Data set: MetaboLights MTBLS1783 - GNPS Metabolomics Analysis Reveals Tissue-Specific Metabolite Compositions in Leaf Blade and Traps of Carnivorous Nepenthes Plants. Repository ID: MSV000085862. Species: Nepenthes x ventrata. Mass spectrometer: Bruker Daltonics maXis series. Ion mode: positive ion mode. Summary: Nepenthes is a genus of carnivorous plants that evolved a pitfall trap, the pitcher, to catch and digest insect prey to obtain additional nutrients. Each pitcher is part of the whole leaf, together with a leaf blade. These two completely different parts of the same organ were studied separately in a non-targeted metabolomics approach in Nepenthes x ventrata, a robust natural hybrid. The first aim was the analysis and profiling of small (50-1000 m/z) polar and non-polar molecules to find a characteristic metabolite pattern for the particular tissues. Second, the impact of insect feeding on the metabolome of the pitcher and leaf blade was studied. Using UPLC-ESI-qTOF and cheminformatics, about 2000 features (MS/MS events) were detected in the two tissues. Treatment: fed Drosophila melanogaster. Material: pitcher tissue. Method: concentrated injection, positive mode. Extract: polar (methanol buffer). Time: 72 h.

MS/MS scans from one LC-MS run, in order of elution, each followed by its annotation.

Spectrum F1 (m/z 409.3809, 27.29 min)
(45.9934,0.10) (79.0570,0.10) (81.0710,0.44) (83.0844,0.19) [C6H11+] (94.0703,0.10)
(95.0854,1.00) [C7H11+] (107.0860,0.18) [C8H11+] (109.1011,0.43) [C8H13+] (112.9855,0.14) (117.0013,0.11)
(117.0734,0.10) (117.8671,0.10) (121.1009,0.10) [C9H13+] (122.1027,0.18) (123.1165,0.42) [C9H15+]
(126.1369,0.10) (128.8648,0.11) (133.1026,0.10) (135.1167,0.36) [C10H15+] (137.1321,0.74) [C10H17+]
(145.1037,0.12) (149.1313,0.46) [C11H17+] (151.1475,0.10) [C11H19+] (158.1126,0.12) (161.1325,0.14) [C12H17+]
(187.1443,0.10) (191.1786,0.17) [C14H23+] (192.1820,0.12) (205.1193,0.15) (205.1958,0.21)
(215.1775,0.20) (229.1577,0.12) (249.9117,0.09) (271.2426,0.17) [C20H31+ (C10H18 lost)] (344.8188,0.09)
(409.3815,0.43) [C30H49+ precursor]
Best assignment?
Ion formula C30H49+; adduct and structure open. Confidence 0.97.

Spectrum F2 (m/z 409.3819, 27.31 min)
(57.0703,0.27) [C4H9+] (69.0695,0.37) [C5H9+] (77.0379,0.14) [C6H5+] (81.0699,0.23) [C6H9+] (91.0562,0.13)
(93.0683,0.22) (95.0853,0.86) [C7H11+] (105.0435,0.17) (105.0848,0.13) (109.0999,0.24) [C8H13+]
(119.0843,0.13) [C9H11+] (121.1004,0.27) [C9H13+] (121.1155,0.12) (131.0853,0.23) [C10H11+] (132.0860,0.13)
(136.1203,0.23) (137.1322,1.00) [C10H17+] (138.1372,0.22) (147.1144,0.11) (149.1322,0.18) [C11H17+]
(151.1487,0.31) [C11H19+] (159.1156,0.20) [C12H15+] (163.1449,0.23) (165.1597,0.12) (173.1339,0.14)
(175.1451,0.24) (189.1656,0.14) (193.1940,0.12) [C14H25+] (203.1805,0.14) (206.2003,0.15)
(217.1597,0.11) (229.1971,0.19) (255.2065,0.13) (255.7625,0.13) (257.2318,0.19)
(409.3799,0.59) [C30H49+ precursor]
Identity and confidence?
Ion formula C30H49+; adduct and structure open. Confidence 0.98.

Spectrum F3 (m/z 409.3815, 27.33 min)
(57.0685,0.13) (69.0688,0.10) [C5H9+] (71.0845,0.09) [C5H11+] (73.0287,0.11) (77.0381,0.09) [C6H5+]
(81.0698,0.42) [C6H9+] (82.0730,0.16) (95.0862,0.59) [C7H11+] (96.0894,0.25) (105.0698,0.21) [C8H9+]
(107.0844,0.27) [C8H11+] (109.0981,0.21) (110.1065,0.12) (119.0842,0.14) (121.1022,0.16)
(123.1157,0.14) [C9H15+] (125.1318,0.18) [C9H17+] (135.1156,0.31) [C10H15+] (137.1318,1.00) [C10H17+] (138.1355,0.10)
(144.0924,0.12) [C11H12+•] (145.0989,0.10) (147.1173,0.19) [C11H15+] (149.1340,0.12) (150.0406,0.10)
(151.1476,0.11) [C11H19+] (154.9433,0.09) (161.1295,0.15) (165.1673,0.10) (175.1463,0.20)
(183.0458,0.10) (199.1172,0.10) (202.0246,0.10) (203.1828,0.12) (227.2288,0.10)
(355.6743,0.10)
Best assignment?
Ion formula C30H49+; adduct and structure open. Confidence 0.93.
Chance of each structure for C30H50O [M+H-H2O]+: C=CCOC1CCC2(C)C(=CCC3C2CCC2(C)C(C(C)CCCC(C)C)CCC32)C1: 0.09; Gorgosterol, CC(C)C(C)C1(C)CC1C(C)C1CCC2C3CC=C4CC(O)CCC4(C)C3CCC12C: 0.04; not listed: 0.87

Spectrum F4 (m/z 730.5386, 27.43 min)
(86.0950,0.11) (184.0736,1.00) [C5H15NO4P+] (730.5422,0.16) [C40H77NO8P+ precursor]
Which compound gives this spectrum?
[M+H]+ of PC 32:2, C40H76NO8P (rule-based lipid annotation).

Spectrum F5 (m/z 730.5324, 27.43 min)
(57.0707,0.06) [C4H9+] (184.0736,1.00) [C5H15NO4P+] (185.0754,0.10) (186.0900,0.05) [C12H12NO+] (313.0790,0.05)
(577.0941,0.05) (730.5365,0.11) [C40H77NO8P+ precursor]
Annotation?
Fragments are those of a phosphatidylcholine. Mass fits PC 32:2, C40H76NO8P, as [M+H]+.
